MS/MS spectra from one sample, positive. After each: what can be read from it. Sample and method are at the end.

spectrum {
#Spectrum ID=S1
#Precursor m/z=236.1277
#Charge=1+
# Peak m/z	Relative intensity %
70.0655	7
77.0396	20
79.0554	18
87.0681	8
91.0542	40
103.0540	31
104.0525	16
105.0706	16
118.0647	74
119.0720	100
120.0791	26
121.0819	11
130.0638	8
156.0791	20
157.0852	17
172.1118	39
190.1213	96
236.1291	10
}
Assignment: C13H18NO3+; most likely C13H17NO3 as [M+H]+. No structure assigned. Likely class: Carboxylic acids and derivatives. (p = 0.97). Eluted at 194 s.
Peaks: 70.0655 = C4H8N+; 77.0396 = C6H5+; 79.0554 = C6H7+; 91.0542 = C7H7+; 103.0540 = C8H7+; 105.0706 = C8H9+; 118.0647 = C8H8N+; 119.0720 = C8H9N+•; 157.0852 = C8H13O3+ (C5H5N lost); 172.1118 = C12H14N+ (CH2O2 + H2O lost); 190.1213 = C12H16NO+ (CH2O2 lost); 236.1291 = C13H18NO3+ (precursor)

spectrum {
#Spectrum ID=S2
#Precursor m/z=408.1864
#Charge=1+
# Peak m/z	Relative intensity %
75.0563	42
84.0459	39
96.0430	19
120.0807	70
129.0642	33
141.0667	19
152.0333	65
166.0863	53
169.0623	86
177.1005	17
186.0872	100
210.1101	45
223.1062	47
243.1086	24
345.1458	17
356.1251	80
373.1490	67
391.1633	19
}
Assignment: C18H26N5O6+; most likely C18H25N5O6 as [M+H]+. No structure assigned. Likely class: Polypeptides. (p = 0.91). Eluted at 195 s.
Peaks: 75.0563 = C2H7N2O+; 120.0807 = C8H10N+; 141.0667 = C6H9N2O2+; 166.0863 = C9H12NO2+; 169.0623 = C10H7N3+•; 186.0872 = C7H12N3O3+; 243.1086 = C9H15N4O4+; 373.1490 = C18H21N4O5+ (H2O + NH3 lost); 391.1633 = C18H23N4O6+ (NH3 lost)
Ranked candidates for C18H25N5O6 [M+H]+: NCC(=O)NC(CCC(N)=O)C(=O)NCC(=O)NC(Cc1ccccc1)C(=O)O (in silico), p=0.17; something else, p=0.83

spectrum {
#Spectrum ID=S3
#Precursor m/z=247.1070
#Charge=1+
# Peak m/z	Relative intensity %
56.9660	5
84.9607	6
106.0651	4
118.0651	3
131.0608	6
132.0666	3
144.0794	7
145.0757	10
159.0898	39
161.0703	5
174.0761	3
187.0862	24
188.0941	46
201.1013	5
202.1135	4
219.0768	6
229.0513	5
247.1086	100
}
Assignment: C13H15N2O3+; most likely C13H14N2O3 as [M+H]+. No structure assigned. (p = 0.96). Eluted at 194 s.
Peaks: 106.0651 = C7H8N+; 118.0651 = C8H8N+; 131.0608 = C8H7N2+; 132.0666 = C5H10NO3+; 145.0757 = C9H9N2+; 161.0703 = C9H9N2O+ (C4H6O2 lost); 187.0862 = C11H11N2O+ (C2H4O2 lost); 188.0941 = C11H12N2O+•; 201.1013 = C12H13N2O+ (CH2O2 lost); 219.0768 = C11H11N2O3+ (C2H4 lost); 247.1086 = C13H15N2O3+ (precursor)

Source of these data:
Source given for the study: vinegar
Instrument: Agilent 5977B,  TripleTOF5600
Sample metadata: material: commercial vinegar
Title: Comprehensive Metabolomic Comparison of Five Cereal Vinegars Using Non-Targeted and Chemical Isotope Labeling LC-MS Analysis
